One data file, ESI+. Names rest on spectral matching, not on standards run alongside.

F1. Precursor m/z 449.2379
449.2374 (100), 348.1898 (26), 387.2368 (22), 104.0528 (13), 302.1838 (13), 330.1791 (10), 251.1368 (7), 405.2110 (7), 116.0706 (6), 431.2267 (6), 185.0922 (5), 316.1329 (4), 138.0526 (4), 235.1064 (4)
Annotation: Ion C20H34N4NaO6+, likely [M+Na]+ of C20H34N4O6; structure open. Likely class: Polypeptides. Eluted at 1.4 min.
Peak formulas, by exact mass: 449.2374 precursor | 431.2267 C20H32N4NaO5+ (loss of H2O) | 405.2110 C18H30N4NaO5+ (loss of C2H4O) | 387.2368 C19H32N4NaO3+ (loss of CH2O3) | 348.1898 C16H27N3NaO4+ | 330.1791 C16H25N3NaO3+ | 302.1838 C15H25N3NaO2+ | 251.1368 C11H20N2NaO3+ | 235.1064 C10H16N2NaO3+ | 185.0922 C8H13N2O3+ | 138.0526 C5H9NNaO2+ | 116.0706 C5H10NO2+

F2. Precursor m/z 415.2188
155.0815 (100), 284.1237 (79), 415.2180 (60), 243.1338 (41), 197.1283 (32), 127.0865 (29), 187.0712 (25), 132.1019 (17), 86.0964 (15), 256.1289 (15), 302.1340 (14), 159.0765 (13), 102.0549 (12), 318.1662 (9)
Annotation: Ion C18H31N4O7+, likely [M+H]+ of C18H30N4O7; structure open. Likely class: Polypeptides. Eluted at 1.5 min.
Structure candidates for C18H30N4O7 [M+H]+, most likely first: CC(C)CC(NC(=O)C(CCC(=O)O)NC(=O)CNC(=O)C1CCCN1)C(=O)O (in silico), p=6% | CCC(C)C(NC(=O)C(CCC(=O)O)NC(=O)CNC(=O)C1CCCN1)C(=O)O (in silico), p=5% | not listed, p=89%
Peak formulas, by exact mass: 415.2180 precursor | 318.1662 C13H24N3O6+ (loss of C5H7NO) | 302.1340 C12H20N3O6+ | 284.1237 C12H18N3O5+ | 256.1289 C11H18N3O4+ | 243.1338 C11H19N2O4+ | 197.1283 C10H17N2O2+ | 187.0712 C7H11N2O4+ | 159.0765 C6H11N2O3+ | 155.0815 C7H11N2O2+ | 132.1019 C6H14NO2+ | 127.0865 C6H11N2O+ | 102.0549 C4H8NO2+ | 86.0964 C5H12N+

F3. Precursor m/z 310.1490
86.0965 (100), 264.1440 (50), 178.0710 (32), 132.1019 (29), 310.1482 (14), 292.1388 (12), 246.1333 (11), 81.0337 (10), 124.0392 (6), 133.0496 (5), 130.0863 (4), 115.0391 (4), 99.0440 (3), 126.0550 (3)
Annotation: Ion C12H24NO8+, likely [M+H]+ of C12H23NO8; structure open. Likely class: Carboxylic acids and derivatives. Eluted at 1.4 min.
Structure candidates for C12H23NO8 [M+H]+, most likely first: CCC(C)C(NC(=O)C(O)C(O)C(O)C(O)CO)C(=O)O (in silico), p=16% | CC(C)CC(NC(=O)C(O)C(O)C(O)C(O)CO)C(=O)O, p=12% | not listed, p=72%
Peak formulas, by exact mass: 310.1482 precursor | 292.1388 C12H22NO7+ (loss of H2O) | 264.1440 C11H22NO6+ (loss of CH2O2) | 246.1333 C11H20NO5+ (loss of CH2O2 + H2O) | 178.0710 C6H12NO5+ | 133.0496 C5H9O4+ | 132.1019 C6H14NO2+ | 130.0863 C6H12NO2+ | 124.0392 C6H6NO2+ | 86.0965 C5H12N+ | 81.0337 C5H5O+

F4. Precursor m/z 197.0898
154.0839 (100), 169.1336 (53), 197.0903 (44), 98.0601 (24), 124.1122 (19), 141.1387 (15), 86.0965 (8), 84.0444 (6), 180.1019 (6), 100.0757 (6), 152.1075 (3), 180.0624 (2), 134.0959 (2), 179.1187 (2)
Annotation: Ion C7H14N2NaO3+, likely [M+Na]+ of C7H14N2O3; structure open. Likely class: Carboxylic acids and derivatives. Eluted at 1.7 min.
Structure candidates for C7H14N2O3 [M+Na]+, most likely first: CC(C)CC(NC(N)=O)C(=O)O, p=19% | 2-(carbamoylamino)-3-methylpentanoic acid, CCC(C)C(NC(N)=O)C(=O)O, p=17% | not listed, p=64%
Peak formulas, by exact mass: 197.0903 precursor | 154.0839 C6H13NNaO2+ (loss of HNCO) | 100.0757 C5H10NO+ (loss of C2H4NNaO2) | 98.0601 C5H8NO+ (loss of C2H6NNaO2) | 86.0965 C5H12N+ | 84.0444 C4H6NO+

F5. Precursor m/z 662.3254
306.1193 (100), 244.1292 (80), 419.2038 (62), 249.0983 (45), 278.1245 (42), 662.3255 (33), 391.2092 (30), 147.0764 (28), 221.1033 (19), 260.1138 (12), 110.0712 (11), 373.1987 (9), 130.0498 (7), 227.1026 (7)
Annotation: Ion C29H44N9O9+, likely [M+H]+ of C29H43N9O9; structure open. Likely class: Polypeptides. Eluted at 1.7 min.
Structure candidates for C29H43N9O9 [M+H]+, most likely first: CC(C)CC(NC(=O)CNC(=O)C(Cc1cnc[nH]1)NC(=O)C1CCC(=O)N1)C(=O)N1CCCC1C(=O)NC(CCC(N)=O)C(=O)O (in silico), p=12% | CCC(C)C(NC(=O)CNC(=O)C(Cc1cnc[nH]1)NC(=O)C1CCC(=O)N1)C(=O)N1CCCC1C(=O)NC(CCC(N)=O)C(=O)O (in silico), p=9% | not listed, p=79%
Peak formulas, by exact mass: 662.3255 precursor | 249.0983 C11H13N4O3+ | 244.1292 C10H18N3O4+ | 227.1026 C10H15N2O4+ | 221.1033 C10H13N4O2+ | 147.0764 C5H11N2O3+ | 130.0498 C5H8NO3+ | 110.0712 C5H8N3+

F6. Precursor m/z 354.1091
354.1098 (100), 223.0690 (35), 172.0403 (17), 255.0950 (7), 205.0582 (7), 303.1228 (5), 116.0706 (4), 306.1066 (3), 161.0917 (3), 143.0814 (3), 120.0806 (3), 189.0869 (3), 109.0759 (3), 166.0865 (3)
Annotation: Ion C13H21N3NaO5S+, likely [M+Na]+ of C13H21N3O5S; structure open. Eluted at 1.3 min.
Structure candidates for C13H21N3O5S [M+Na]+, most likely first: CSCCC(NC(=O)C(C)NC(=O)C1CCC(=O)N1)C(=O)O (in silico), p=19% | not listed, p=81%
Peak formulas, by exact mass: 354.1098 precursor | 306.1066 C12H17N3NaO5+ (loss of CH4S) | 255.0950 C9H16N2NaO5+ (loss of C4H5NS) | 223.0690 C8H12N2NaO4+ | 205.0582 C8H10N2NaO3+ | 189.0869 C7H13N2O4+ | 166.0865 C9H12NO2+ | 161.0917 C6H13N2O3+ | 143.0814 C6H11N2O2+ | 120.0806 C8H10N+ | 116.0706 C5H10NO2+ | 109.0759 C6H9N2+

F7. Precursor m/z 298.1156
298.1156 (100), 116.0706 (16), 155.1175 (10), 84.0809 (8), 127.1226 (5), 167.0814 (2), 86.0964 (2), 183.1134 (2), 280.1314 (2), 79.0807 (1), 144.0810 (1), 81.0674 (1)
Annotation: Composition C14H17N3NaO3+; not identified further. Likely class: Carboxylic acids and derivatives. Another ion of the same compound would help confirm this. Eluted at 1.6 min.
Peak formulas, by exact mass: 298.1156 precursor | 183.1134 C9H15N2O2+ | 167.0814 C8H11N2O2+ | 155.1175 C8H15N2O+ | 144.0810 C10H10N+ | 116.0706 C5H10NO2+ | 86.0964 C5H12N+ | 84.0809 C5H10N+

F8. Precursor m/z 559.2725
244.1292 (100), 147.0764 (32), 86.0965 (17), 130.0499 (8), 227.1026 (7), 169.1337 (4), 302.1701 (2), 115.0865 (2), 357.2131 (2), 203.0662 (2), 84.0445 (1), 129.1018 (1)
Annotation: Composition C23H39N6O10+; not identified further. Likely class: Polypeptides. Eluted at 1.5 min.
Peak formulas, by exact mass: 244.1292 C10H18N3O4+ | 227.1026 C10H15N2O4+ | 147.0764 C5H11N2O3+ | 130.0499 C5H8NO3+ | 86.0965 C5H12N+

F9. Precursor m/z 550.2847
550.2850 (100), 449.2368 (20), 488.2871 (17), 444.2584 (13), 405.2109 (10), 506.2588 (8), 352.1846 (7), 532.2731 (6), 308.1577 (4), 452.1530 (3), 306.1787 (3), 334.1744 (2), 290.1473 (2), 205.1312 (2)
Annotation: Ion C24H41N5NaO8+, likely [M+Na]+ of C24H41N5O8; structure open. Likely class: Polypeptides. Eluted at 1.6 min.
Peak formulas, by exact mass: 550.2850 precursor | 532.2731 C24H39N5NaO7+ (loss of H2O) | 449.2368 C20H34N4NaO6+ | 405.2109 C18H30N4NaO5+ | 352.1846 C15H27N3NaO5+ | 334.1744 C15H25N3NaO4+ | 306.1787 C14H25N3NaO3+ | 205.1312 C10H18N2NaO+

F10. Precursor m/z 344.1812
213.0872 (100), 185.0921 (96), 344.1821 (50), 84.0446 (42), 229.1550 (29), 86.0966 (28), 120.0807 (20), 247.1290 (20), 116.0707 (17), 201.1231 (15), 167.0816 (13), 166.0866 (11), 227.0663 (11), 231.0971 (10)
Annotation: Ion C15H26N3O6+, likely [M+H]+ of C15H25N3O6; structure open. Eluted at 1.6 min.
Peak formulas, by exact mass: 344.1821 precursor | 247.1290 C10H19N2O5+ (loss of C5H7NO) | 231.0971 C9H15N2O5+ | 229.1550 C11H21N2O3+ | 227.0663 C9H11N2O5+ | 213.0872 C9H13N2O4+ | 201.1231 C9H17N2O3+ | 185.0921 C8H13N2O3+ | 167.0816 C8H11N2O2+ | 166.0866 C9H12NO2+ | 120.0807 C8H10N+ | 116.0707 C5H10NO2+ | 86.0966 C5H12N+ | 84.0446 C4H6NO+

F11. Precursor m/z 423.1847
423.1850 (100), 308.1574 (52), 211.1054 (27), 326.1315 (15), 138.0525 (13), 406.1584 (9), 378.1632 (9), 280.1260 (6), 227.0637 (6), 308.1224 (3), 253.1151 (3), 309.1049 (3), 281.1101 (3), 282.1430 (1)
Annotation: Ion C17H28N4NaO7+, likely [M+Na]+ of C17H28N4O7; structure open. Eluted at 1.4 min.
Structure candidates for C17H28N4O7 [M+Na]+, most likely first: CC(NC(=O)CC(N)C(=O)O)C(=O)NC(C(=O)N1CCCC1C(=O)O)C(C)C (in silico), p=16% | CC(NC(=O)C(N)CC(=O)O)C(=O)NC(C(=O)N1CCCC1C(=O)O)C(C)C (in silico), p=5% | not listed, p=79%
Peak formulas, by exact mass: 423.1850 precursor | 406.1584 C17H25N3NaO7+ (loss of NH3) | 378.1632 C16H25N3NaO6+ (loss of CH3NO) | 326.1315 C12H21N3NaO6+ (loss of C5H7NO) | 309.1049 C12H18N2NaO6+ | 308.1574 C13H23N3NaO4+ | 308.1224 C12H19N3NaO5+ | 280.1260 C11H19N3NaO4+ | 227.0637 C7H12N2NaO5+ | 211.1054 C8H16N2NaO3+ | 138.0525 C5H9NNaO2+

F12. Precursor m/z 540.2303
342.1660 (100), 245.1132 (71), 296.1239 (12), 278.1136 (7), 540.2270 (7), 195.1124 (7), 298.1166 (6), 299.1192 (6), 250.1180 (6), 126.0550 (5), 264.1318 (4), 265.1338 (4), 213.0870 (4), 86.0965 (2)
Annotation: Ion C23H34N5O10+, likely [M+H]+ of C23H33N5O10; structure open. Eluted at 1.3 min.
Structure candidates for C23H33N5O10 [M+H]+, most likely first: O=C(O)CCC(NC(=O)C1CCCN1C(=O)C1CCCN1C(=O)C(CO)NC(=O)C1CCC(=O)N1)C(=O)O (in silico), p=12% | not listed, p=88%
Peak formulas, by exact mass: 540.2270 precursor | 342.1660 C15H24N3O6+ | 296.1239 C13H18N3O5+ | 278.1136 C13H16N3O4+ | 265.1338 C17H17N2O+ | 250.1180 C12H16N3O3+ | 245.1132 C10H17N2O5+ | 195.1124 C10H15N2O2+ | 126.0550 C6H8NO2+

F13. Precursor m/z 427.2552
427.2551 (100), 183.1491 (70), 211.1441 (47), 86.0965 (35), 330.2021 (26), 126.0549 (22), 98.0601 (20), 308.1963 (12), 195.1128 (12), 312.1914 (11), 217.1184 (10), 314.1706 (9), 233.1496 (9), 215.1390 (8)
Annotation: Ion C20H35N4O6+, likely [M+H]+ of C20H34N4O6; structure open. Likely class: Polypeptides. Eluted at 1.4 min.
Structure candidates for C20H34N4O6 [M+H]+, most likely first: CC(C)CC(NC(=O)C1CCCN1C(=O)C1CCCN1)C(=O)NC(C(=O)O)C(C)O (in silico), p=10% | CCC(C)C(NC(=O)C1CCCN1C(=O)C1CCCN1)C(=O)NC(C(=O)O)C(C)O (in silico), p=6% | not listed, p=84%
Peak formulas, by exact mass: 427.2551 precursor | 330.2021 C15H28N3O5+ (loss of C5H7NO) | 314.1706 C14H24N3O5+ | 312.1914 C15H26N3O4+ | 308.1963 C16H26N3O3+ | 233.1496 C10H21N2O4+ | 217.1184 C9H17N2O4+ | 215.1390 C10H19N2O3+ | 211.1441 C11H19N2O2+ | 195.1128 C10H15N2O2+ | 183.1491 C10H19N2O+ | 126.0549 C6H8NO2+ | 98.0601 C5H8NO+ | 86.0965 C5H12N+

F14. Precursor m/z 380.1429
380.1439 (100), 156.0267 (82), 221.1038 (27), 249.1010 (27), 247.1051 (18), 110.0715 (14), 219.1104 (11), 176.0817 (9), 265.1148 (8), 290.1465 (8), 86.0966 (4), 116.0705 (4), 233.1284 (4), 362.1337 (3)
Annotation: Ion C15H23N3NaO7+, likely [M+Na]+ of C15H23N3O7; structure open. Eluted at 1.6 min.
Peak formulas, by exact mass: 380.1439 precursor | 362.1337 C15H21N3NaO6+ (loss of H2O) | 290.1465 C13H21N3NaO3+ (loss of C2H2O4) | 265.1148 C11H18N2NaO4+ | 247.1051 C11H16N2NaO3+ | 233.1284 C13H17N2O2+ | 221.1038 C12H15NO3+• | 219.1104 C10H16N2NaO2+ | 176.0817 C9H10N3O+ | 156.0267 C4H7NNaO4+ | 116.0705 C5H10NO2+ | 110.0715 C5H8N3+ | 86.0966 C5H12N+

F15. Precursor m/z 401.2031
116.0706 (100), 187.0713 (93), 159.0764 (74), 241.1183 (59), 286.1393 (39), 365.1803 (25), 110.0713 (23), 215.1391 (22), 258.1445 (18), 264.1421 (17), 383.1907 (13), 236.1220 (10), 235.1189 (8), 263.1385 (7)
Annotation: Ion C17H29N4O7+, likely [M+H]+ of C17H28N4O7; structure open. Likely class: Carboxylic acids and derivatives. Eluted at 1.4 min.
Peak formulas, by exact mass: 365.1803 C17H25N4O5+ (loss of 2 H2O) | 286.1393 C12H20N3O5+ | 263.1385 C14H19N2O3+ | 258.1445 C11H20N3O4+ | 241.1183 C11H17N2O4+ | 235.1189 C11H15N4O2+ | 215.1391 C10H19N2O3+ | 187.0713 C7H11N2O4+ | 159.0764 C6H11N2O3+ | 116.0706 C5H10NO2+ | 110.0713 C5H8N3+

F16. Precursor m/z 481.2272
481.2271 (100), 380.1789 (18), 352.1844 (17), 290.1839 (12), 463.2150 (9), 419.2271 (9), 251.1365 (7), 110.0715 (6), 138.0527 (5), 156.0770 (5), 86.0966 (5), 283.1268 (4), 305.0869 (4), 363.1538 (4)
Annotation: Composition C20H34N4NaO8+; not identified further. Another ion of the same compound would help confirm this. Eluted at 1.6 min.
Peak formulas, by exact mass: 481.2271 precursor | 463.2150 C20H32N4NaO7+ (loss of H2O) | 419.2271 C19H32N4NaO5+ (loss of CH2O3) | 380.1789 C16H27N3NaO6+ | 352.1844 C15H27N3NaO5+ | 290.1839 C14H25N3NaO2+ | 283.1268 C11H20N2NaO5+ | 251.1365 C11H20N2NaO3+ | 156.0770 C6H10N3O2+ | 138.0527 C5H9NNaO2+ | 110.0715 C5H8N3+ | 86.0966 C5H12N+

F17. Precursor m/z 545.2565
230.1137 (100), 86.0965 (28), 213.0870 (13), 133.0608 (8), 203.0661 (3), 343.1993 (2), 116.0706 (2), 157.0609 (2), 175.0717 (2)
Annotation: Composition C22H37N6O10+; not identified further. Eluted at 1.3 min.
Peak formulas, by exact mass: 230.1137 C9H16N3O4+ | 213.0870 C9H13N2O4+ | 133.0608 C4H9N2O3+ | 86.0965 C5H12N+

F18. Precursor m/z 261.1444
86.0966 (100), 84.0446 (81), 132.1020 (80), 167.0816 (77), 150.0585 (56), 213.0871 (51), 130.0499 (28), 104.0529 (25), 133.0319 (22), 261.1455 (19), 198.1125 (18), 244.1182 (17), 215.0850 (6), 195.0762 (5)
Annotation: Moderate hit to gamma-Glutamylleucine, CC(C)CC(N=C(O)CCC(N)C(=O)O)C(=O)O; C11H20N2O5 as [M+H]+. The formula is firmer than the structure. Belongs to Organic acids and derivatives > Carboxylic acids and derivatives. Eluted at 1.3 min.
Peak formulas, by exact mass: 261.1455 precursor | 244.1182 C11H18NO5+ (loss of NH3) | 198.1125 C10H16NO3+ (loss of CH5NO2) | 132.1020 C6H14NO2+ | 130.0499 C5H8NO3+ | 86.0966 C5H12N+ | 84.0446 C4H6NO+

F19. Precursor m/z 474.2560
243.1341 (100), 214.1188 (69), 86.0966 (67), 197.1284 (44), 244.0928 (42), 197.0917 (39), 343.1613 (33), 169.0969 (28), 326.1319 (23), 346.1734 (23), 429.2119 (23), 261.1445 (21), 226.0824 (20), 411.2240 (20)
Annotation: Ion C20H36N5O8+, likely [M+H]+ of C20H35N5O8; structure open. Eluted at 1.6 min.
Structure candidates for C20H35N5O8 [M+H]+, most likely first: CC(C)CC(NC(=O)C(CCC(=O)O)NC(=O)C(CC(N)=O)NC(=O)C(N)C(C)C)C(=O)O (in silico), p=10% | CCC(C)C(NC(=O)C(CCC(=O)O)NC(=O)C(CC(N)=O)NC(=O)C(N)C(C)C)C(=O)O (in silico), p=5% | not listed, p=85%
Peak formulas, by exact mass: 429.2119 C19H31N3O8+• | 411.2240 C19H31N4O6+ (loss of CH5NO2) | 343.1613 C14H23N4O6+ | 326.1319 C9H20N5O8+ | 261.1445 C11H21N2O5+ | 244.0928 C9H14N3O5+ | 243.1341 C11H19N2O4+ | 226.0824 C9H12N3O4+ | 214.1188 C9H16N3O3+ | 197.1284 C10H17N2O2+ | 197.0917 C9H13N2O3+ | 169.0969 C8H13N2O2+ | 86.0966 C5H12N+

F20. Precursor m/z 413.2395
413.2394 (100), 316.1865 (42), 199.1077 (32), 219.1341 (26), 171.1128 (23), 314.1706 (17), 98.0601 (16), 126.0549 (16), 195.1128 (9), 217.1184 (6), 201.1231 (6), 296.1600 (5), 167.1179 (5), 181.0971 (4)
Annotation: Ion C19H33N4O6+, likely [M+H]+ of C19H32N4O6; structure open. Likely class: Polypeptides. Eluted at 1.5 min.
Structure candidates for C19H32N4O6 [M+H]+, most likely first: CC(C)C(NC(=O)C(NC(=O)C1CCCN1C(=O)C1CCCN1)C(C)O)C(=O)O (in silico), p=20% | not listed, p=80%
Peak formulas, by exact mass: 413.2394 precursor | 316.1865 C14H26N3O5+ (loss of C5H7NO) | 314.1706 C14H24N3O5+ (loss of C5H9NO) | 296.1600 C14H22N3O4+ | 219.1341 C9H19N2O4+ | 217.1184 C9H17N2O4+ | 201.1231 C9H17N2O3+ | 199.1077 C9H15N2O3+ | 195.1128 C10H15N2O2+ | 181.0971 C9H13N2O2+ | 171.1128 C8H15N2O2+ | 167.1179 C9H15N2O+ | 126.0549 C6H8NO2+ | 98.0601 C5H8NO+

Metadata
Organisms in the study include: Pseudomonas, Bacillus
MS platform: Q Exactive
Time: 96 hours
Medium: LB
Study: Pseud Bac timecourse
